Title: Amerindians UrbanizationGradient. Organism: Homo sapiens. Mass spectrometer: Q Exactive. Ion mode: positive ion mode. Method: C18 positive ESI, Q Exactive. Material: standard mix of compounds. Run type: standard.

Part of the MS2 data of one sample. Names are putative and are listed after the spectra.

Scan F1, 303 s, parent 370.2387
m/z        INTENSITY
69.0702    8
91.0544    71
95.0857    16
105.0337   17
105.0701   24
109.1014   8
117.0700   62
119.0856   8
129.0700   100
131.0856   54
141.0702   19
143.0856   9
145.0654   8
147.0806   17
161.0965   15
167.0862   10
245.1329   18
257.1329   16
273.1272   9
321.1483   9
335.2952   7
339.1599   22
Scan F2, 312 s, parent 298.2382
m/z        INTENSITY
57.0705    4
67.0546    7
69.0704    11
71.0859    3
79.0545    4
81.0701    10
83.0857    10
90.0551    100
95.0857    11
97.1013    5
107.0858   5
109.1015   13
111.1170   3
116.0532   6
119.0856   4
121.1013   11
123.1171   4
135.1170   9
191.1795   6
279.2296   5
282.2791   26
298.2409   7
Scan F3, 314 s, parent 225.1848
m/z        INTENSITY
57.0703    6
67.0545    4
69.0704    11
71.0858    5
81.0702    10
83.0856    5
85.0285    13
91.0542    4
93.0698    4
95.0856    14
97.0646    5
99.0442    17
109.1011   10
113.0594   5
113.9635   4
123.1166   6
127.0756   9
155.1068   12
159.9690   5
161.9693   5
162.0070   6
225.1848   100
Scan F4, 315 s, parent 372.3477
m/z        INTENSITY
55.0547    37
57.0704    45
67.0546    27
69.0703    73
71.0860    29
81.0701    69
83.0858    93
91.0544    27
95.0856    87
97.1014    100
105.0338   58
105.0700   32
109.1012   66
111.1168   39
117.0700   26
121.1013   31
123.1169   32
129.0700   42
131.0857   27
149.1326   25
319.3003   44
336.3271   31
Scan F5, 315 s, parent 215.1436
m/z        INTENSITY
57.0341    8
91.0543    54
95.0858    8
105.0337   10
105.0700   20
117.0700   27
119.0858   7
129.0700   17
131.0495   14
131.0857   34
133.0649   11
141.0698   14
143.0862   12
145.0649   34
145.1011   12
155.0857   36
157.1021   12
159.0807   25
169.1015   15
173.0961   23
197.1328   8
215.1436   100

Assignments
F1 (370.2387): Composition C23H32NO3+; not identified further. (p = 0.93).
Assigned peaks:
  69.0702 C5H9+
  91.0544 C7H7+
  95.0857 C7H11+
  105.0337 C7H5O+
  105.0701 C8H9+
  109.1014 C8H13+
  117.0700 C9H9+
  119.0856 C9H11+
  129.0700 C10H9+
  131.0856 C10H11+
  141.0702 C11H9+
  143.0856 C11H11+
  145.0654 C10H9O+
  147.0806 C10H11O+
  161.0965 C11H13O+
  167.0862 C13H11+
  257.1329 C20H17+ loss of C3H15NO3
F2 (298.2382): C17H31NO3, seen as [M+H]+: FA 14:1 amide of alanine. The chain is known only by its carbons and double bonds.
Assigned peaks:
  79.0545 C6H7+
  81.0701 C6H9+
  83.0857 C6H11+
  90.0551 C3H8NO2+
  95.0857 C7H11+
  97.1013 C7H13+
  107.0858 C8H11+ loss of C9H21NO3
  109.1015 C8H13+ loss of C9H19NO3
  111.1170 C8H15+ loss of C9H17NO3
  119.0856 C9H11+ loss of C8H21NO3
  121.1013 C9H13+ loss of C8H19NO3
  123.1171 C9H15+ loss of C8H17NO3
  135.1170 C10H15+ loss of C7H17NO3
  191.1795 C14H23+ loss of C3H9NO3
  298.2409 precursor
F3 (225.1848): Composition C14H25O2+; not identified further.
Assigned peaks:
  57.0703 C4H9+ loss of C10H16O2
  67.0545 C5H7+ loss of C9H18O2
  69.0704 C5H9+ loss of C9H16O2
  71.0858 C5H11+ loss of C9H14O2
  81.0702 C6H9+ loss of C8H16O2
  83.0856 C6H11+ loss of C8H14O2
  85.0285 C4H5O2+ loss of C10H20
  91.0542 C7H7+ loss of C7H18O2
  93.0698 C7H9+ loss of C7H16O2
  95.0856 C7H11+ loss of C7H14O2
  97.0646 C6H9O+ loss of C8H16O
  99.0442 C5H7O2+ loss of C9H18
  109.1011 C8H13+ loss of C6H12O2
  113.0594 C6H9O2+ loss of C8H16
  123.1166 C9H15+ loss of C5H10O2
  127.0756 C7H11O2+ loss of C7H14
  155.1068 C9H15O2+ loss of C5H10
  225.1848 precursor
F4 (372.3477): Composition C22H46NO3+; not identified further. (p = 0.99).
Assigned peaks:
  55.0547 C4H7+
  57.0704 C4H9+
  67.0546 C5H7+
  69.0703 C5H9+
  71.0860 C5H11+
  81.0701 C6H9+
  83.0858 C6H11+
  91.0544 C7H7+
  95.0856 C7H11+
  97.1014 C7H13+
  105.0700 C8H9+
  109.1012 C8H13+
  111.1168 C8H15+
  117.0700 C9H9+
  121.1013 C9H13+
  123.1169 C9H15+
  131.0857 C10H11+
  149.1326 C11H17+
  319.3003 C22H39O+ loss of 2 H2O + NH3
  336.3271 C22H42NO+ loss of 2 H2O
F5 (215.1436): Composition C15H19O+; not identified further. (p = 0.98).
Assigned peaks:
  57.0341 C3H5O+ loss of C12H14
  91.0543 C7H7+ loss of C8H12O
  95.0858 C7H11+ loss of C8H8O
  105.0337 C7H5O+ loss of C8H14
  105.0700 C8H9+ loss of C7H10O
  117.0700 C9H9+ loss of C6H10O
  119.0858 C9H11+ loss of C6H8O
  129.0700 C10H9+ loss of C5H10O
  131.0495 C9H7O+ loss of C6H12
  131.0857 C10H11+ loss of C5H8O
  133.0649 C9H9O+ loss of C6H10
  141.0698 C11H9+ loss of C4H10O
  143.0862 C11H11+ loss of C4H8O
  145.0649 C10H9O+ loss of C5H10
  145.1011 C11H13+ loss of C4H6O
  155.0857 C12H11+ loss of C3H8O
  157.1021 C12H13+ loss of C3H6O
  159.0807 C11H11O+ loss of C4H8
  169.1015 C13H13+ loss of C2H6O
  173.0961 C12H13O+ loss of C3H6
  197.1328 C15H17+ loss of H2O
  215.1436 precursor
